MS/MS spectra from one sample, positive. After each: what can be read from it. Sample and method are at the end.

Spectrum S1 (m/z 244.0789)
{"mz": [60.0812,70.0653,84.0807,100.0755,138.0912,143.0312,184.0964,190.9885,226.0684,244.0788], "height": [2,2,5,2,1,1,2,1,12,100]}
Fragments: 226.0684 C8H13NNaO5+, 143.0312 C4H8NaO4+, 100.0755 C5H10NO+, 84.0807 C5H10N+, 70.0653 C4H8N+, 60.0812 C3H10N+. Ion C8H15NNaO6+, likely [M+Na]+ of C8H15NO6; structure open. Likely class: Organooxygen compounds. (p = 0.98). Retention 16 s.
Structure candidates for C8H15NO6 [M+Na]+, most likely first: 0.30 N-Acetyl-D-Mannosamine, CC(=O)NC(C=O)C(O)C(O)C(O)CO; 0.08 N-acetylglucosamine, CC(=O)NC1C(O)OC(CO)C(O)C1O; 0.03 CN(C=O)C1C(O)OC(CO)C(O)C1O; 0.03 N#CCC(O)C(O)C(O)C(O)C(O)CO (in silico); 0.56 something else

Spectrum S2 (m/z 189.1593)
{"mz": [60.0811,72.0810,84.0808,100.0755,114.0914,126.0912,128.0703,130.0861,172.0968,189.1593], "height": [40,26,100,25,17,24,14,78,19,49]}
Fragment formulas: 130.0861 C6H12NO2+, 84.0808 C5H10N+, 72.0810 C4H10N+, 60.0811 C3H10N+. Composition C9H21N2O2+; not identified further. (p = 1.00). Retention 19 s.

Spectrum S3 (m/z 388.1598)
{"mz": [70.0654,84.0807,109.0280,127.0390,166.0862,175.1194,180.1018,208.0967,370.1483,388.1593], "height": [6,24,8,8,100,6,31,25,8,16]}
Fragment formulas: 208.0967 C11H14NO3+, 180.1018 C10H14NO2+, 166.0862 C9H12NO2+. Composition C17H26NO9+; not identified further. (p = 0.97). Retention 21 s.

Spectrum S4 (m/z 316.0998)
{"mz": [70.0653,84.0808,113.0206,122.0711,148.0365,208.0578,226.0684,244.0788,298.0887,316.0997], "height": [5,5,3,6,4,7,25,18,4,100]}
Fragments: 298.0887 C11H17NNaO7+, 244.0788 C8H15NNaO6+, 226.0684 C8H13NNaO5+, 208.0578 C8H11NNaO4+. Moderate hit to N-Acetylmuramic Acid, CC(=O)NC1C(O)OC(CO)C(O)C1OC(C)C(=O)O; C11H19NO8 as [M+Na]+. The formula is firmer than the structure. Retention 22 s.

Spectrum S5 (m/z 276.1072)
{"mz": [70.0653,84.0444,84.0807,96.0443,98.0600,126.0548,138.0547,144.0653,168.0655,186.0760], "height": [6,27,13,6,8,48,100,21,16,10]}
Fragments: 138.0547 C7H8NO2+, 126.0548 C6H8NO2+, 84.0444 C4H6NO+. Composition C11H18NO7+; not identified further. (p = 1.00). Retention 22 s.

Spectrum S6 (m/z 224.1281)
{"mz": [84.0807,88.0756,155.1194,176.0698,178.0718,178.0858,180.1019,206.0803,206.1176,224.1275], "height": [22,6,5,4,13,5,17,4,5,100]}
Fragment formulas: 180.1019 C10H14NO2+, 88.0756 C4H10NO+, 84.0807 C5H10N+. Best ion formula, uncertain: C12H18NO3+. (p = 0.90). Retention 27 s.

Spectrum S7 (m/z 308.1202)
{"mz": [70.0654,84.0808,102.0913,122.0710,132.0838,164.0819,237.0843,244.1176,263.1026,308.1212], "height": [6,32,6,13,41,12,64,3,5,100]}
Fragments: 237.0843 C9H14N2NaO4+, 122.0710 C6H8N3+, 84.0808 C5H10N+. Ion C12H19N3NaO5+, likely [M+Na]+ of C12H19N3O5; structure open. (p = 0.96). Retention 27 s.

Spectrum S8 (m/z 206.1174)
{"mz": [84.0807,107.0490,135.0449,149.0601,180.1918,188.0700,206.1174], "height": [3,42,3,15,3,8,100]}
Main product ions: 149.0601 C9H9O2+, 107.0490 C7H7O+. Composition C12H16NO2+; not identified further. (p = 0.99). Retention 36 s.

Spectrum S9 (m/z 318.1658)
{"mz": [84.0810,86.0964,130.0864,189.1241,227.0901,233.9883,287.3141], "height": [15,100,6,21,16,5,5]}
Peaks explained: 189.1241 C8H17N2O3+, 86.0964 C5H12N+, 84.0810 C5H10N+. Ion C13H24N3O6+, likely [M+H]+ of C13H23N3O6; structure open. (p = 0.95). Retention 36 s.
Structure candidates for C13H23N3O6 [M+H]+, most likely first: 0.17 gamma-Glu-Leu-Gly, CC(C)CC(NC(=O)CCC(N)C(=O)O)C(=O)NCC(=O)O; 0.83 something else

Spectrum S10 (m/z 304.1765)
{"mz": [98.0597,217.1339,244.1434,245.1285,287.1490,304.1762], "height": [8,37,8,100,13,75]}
Fragments: 287.1490 C15H19N4O2+, 245.1285 C14H17N2O2+, 217.1339 C13H17N2O+, 98.0597 C5H8NO+. Ion C15H22N5O2+, likely [M+H]+ of C15H21N5O2; structure open. (p = 0.98). Retention 44 s.
Structure candidates for C15H21N5O2 [M+H]+, most likely first: 0.41 N=C(N)NCCCC1NC(=O)C(Cc2ccccc2)NC1=O; 0.59 something else

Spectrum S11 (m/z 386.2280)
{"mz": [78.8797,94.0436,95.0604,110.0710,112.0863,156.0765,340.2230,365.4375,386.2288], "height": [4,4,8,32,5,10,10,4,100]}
Fragment formulas: 340.2230 C17H30N3O4+, 156.0765 C6H10N3O2+, 110.0710 C5H8N3+. Best ion formula, uncertain: C18H32N3O6+. (p = 0.89). Retention 97 s.

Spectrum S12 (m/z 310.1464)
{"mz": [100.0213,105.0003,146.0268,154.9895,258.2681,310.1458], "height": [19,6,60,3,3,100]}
Assigned ions: 146.0268 C5H8NO2S+, 100.0213 C4H6NS+. Ion C16H24NO3S+, likely [M+H]+ of C16H23NO3S; structure open. (p = 0.98). Retention 117 s.
Structure candidates for C16H23NO3S [M+H]+, most likely first: 0.16 CCC(C)(C)c1ccc(OCC2NC(C(=O)O)CS2)cc1; 0.04 Cc1ccc(C(C)(C)C)c(OCC2NC(C(=O)O)CS2)c1; 0.80 something else

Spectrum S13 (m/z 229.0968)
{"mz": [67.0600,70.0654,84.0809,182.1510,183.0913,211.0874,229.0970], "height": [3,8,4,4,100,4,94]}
Main product ions: 183.0913 C12H11N2+, 70.0654 C4H8N+. Best ion formula, uncertain: C13H13N2O2+. (p = 0.76). Retention 137 s.
Structure candidates for C13H12N2O2 [M+H]+, most likely first: 0.32 CC1=NC(C(=O)O)Cc2c1[nH]c1ccccc21; 0.68 something else

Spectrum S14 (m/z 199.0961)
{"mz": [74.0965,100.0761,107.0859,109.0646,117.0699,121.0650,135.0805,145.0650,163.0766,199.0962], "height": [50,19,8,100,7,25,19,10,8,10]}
Assigned ions: 121.0650 C8H9O+, 109.0646 C7H9O+. Composition C10H15O4+; not identified further. (p = 0.99). Retention 140 s.
Structure candidates for C10H14O4 [M+H]+, most likely first: 0.22 2-(hydroxymethyl)-5-(5-methylfuran-2-yl)oxolan-3-ol, Cc1ccc(C2CC(O)C(CO)O2)o1; 0.78 something else

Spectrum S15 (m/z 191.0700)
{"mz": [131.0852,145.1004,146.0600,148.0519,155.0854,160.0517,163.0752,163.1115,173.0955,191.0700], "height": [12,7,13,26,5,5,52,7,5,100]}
Composition C11H11O3+; not identified further. (p = 1.00). Retention 153 s.

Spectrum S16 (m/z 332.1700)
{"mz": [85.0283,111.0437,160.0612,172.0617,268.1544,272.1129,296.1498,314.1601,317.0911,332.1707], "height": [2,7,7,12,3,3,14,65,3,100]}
Formula only (level 4): C15H25NO7, [M+H]+. Retention 174 s.

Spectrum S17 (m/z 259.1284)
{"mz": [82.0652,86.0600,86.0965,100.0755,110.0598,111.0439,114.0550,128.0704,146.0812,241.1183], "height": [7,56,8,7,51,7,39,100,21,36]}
Fragment formulas: 128.0704 C6H10NO2+, 110.0598 C6H8NO+, 86.0600 C4H8NO+. Composition C11H19N2O5+; not identified further. (p = 1.00). Retention 188 s.

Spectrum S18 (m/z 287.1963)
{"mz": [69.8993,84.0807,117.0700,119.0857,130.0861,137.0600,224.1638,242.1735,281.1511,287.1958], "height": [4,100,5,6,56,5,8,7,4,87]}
Fragment formulas: 224.1638 C13H22NO2+, 130.0861 C6H12NO2+, 84.0807 C5H10N+. Ion C14H27N2O4+, likely [M+H]+ of C14H26N2O4; structure open. Likely class: Carboxylic acids and derivatives. (p = 0.84). Retention 256 s.

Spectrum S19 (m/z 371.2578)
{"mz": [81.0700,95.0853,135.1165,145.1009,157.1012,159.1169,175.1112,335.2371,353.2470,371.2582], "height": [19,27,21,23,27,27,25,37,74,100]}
Peaks explained: 353.2470 C24H33O2+, 335.2371 C24H31O+. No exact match. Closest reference: Muricholic acid, CC(CCC(=O)O)C1CCC2C3C(O)C(O)C4CC(O)CCC4(C)C3CCC12C ([M+H-2H2O]+ 373.2737), shifted by -2.0157 (-H2). Ion formula C24H35O3+. Treat the relationship as a lead only. Retention 293 s.

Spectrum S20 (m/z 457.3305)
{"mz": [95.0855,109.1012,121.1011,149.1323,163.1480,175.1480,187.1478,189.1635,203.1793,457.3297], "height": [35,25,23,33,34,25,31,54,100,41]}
Fragment formulas: 203.1793 C15H23+, 189.1635 C14H21+, 187.1478 C14H19+, 163.1480 C12H19+, 149.1323 C11H17+, 95.0855 C7H11+. Ion C29H45O4+, likely [M+H]+ of C29H44O4; structure open. (p = 0.86). Retention 336 s.

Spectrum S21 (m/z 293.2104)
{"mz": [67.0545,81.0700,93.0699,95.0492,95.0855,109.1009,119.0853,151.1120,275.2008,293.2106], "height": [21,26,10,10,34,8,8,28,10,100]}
Peaks explained: 151.1120 C10H15O+, 95.0855 C7H11+, 95.0492 C6H7O+, 93.0699 C7H9+, 81.0700 C6H9+, 67.0545 C5H7+. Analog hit: FA 17:2;O | [M+H-H2O]+ | delta +27.9949 | +CO. Ion formula C18H29O3+. The scaffold is a hypothesis. Retention 350 s.

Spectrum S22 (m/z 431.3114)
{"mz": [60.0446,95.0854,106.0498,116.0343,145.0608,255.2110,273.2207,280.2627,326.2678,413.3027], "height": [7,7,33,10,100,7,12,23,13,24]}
Fragment formulas: 326.2678 C19H36NO3+, 280.2627 C18H34NO+, 145.0608 C5H9N2O3+, 106.0498 C3H8NO3+. Ion C22H43N2O6+, likely [M+H]+ of C22H42N2O6; structure open. (p = 0.96). Retention 380 s.
Structure candidates for C22H42N2O6 [M+H]+, most likely first: 0.30 N-3-hydroxy-13-methyl-hexadecanoyl glycyl-serine, CC(C)CCCCCCCCCCCC(O)CC(=O)NCC(=O)NC(CO)C(=O)O; 0.09 CCCCCCCCCCCCCCC(O)CC(=O)NCC(=O)NC(CO)C(=O)O (in silico); 0.03 CCCC(C)CCCCCCCCCC(O)CC(=O)NCC(=O)NC(CO)C(=O)O; 0.58 something else

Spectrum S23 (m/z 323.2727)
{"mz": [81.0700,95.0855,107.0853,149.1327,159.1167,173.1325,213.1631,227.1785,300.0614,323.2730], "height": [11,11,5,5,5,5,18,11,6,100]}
Composition C24H35+; not identified further. (p = 0.94). Retention 405 s.

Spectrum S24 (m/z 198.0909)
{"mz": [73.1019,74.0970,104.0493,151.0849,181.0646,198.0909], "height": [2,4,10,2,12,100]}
Main product ions: 181.0646 C13H9O+, 104.0493 C7H6N+. Ion C13H12NO+, likely [M+H]+ of C13H11NO; structure open. (p = 0.96). Retention 703 s.
Structure candidates for C13H11NO [M+H]+, most likely first: 0.39 2-(phenyliminomethyl)phenol, Oc1ccccc1C=Nc1ccccc1; 0.61 something else

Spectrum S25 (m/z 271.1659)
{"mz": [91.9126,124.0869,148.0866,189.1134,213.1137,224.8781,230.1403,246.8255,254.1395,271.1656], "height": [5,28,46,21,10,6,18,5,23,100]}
Main product ions: 148.0866 C8H10N3+, 124.0869 C6H10N3+. Best ion formula, uncertain: C14H19N6+. (p = 0.58). Retention 710 s.

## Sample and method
Organism: Mus musculus
MS platform: Q Exactive
Strain: C57BL/6N
Latitude and longitude as deposited: 42.06 N, 87.67 W
Time: pre sleep deprivation
Treatment: BBS (control)
Material: stool
Extract: methanol-water (1:1)
Method: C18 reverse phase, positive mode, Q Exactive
Sleep: sleep deprivation
Project: ONR Primary - Stool
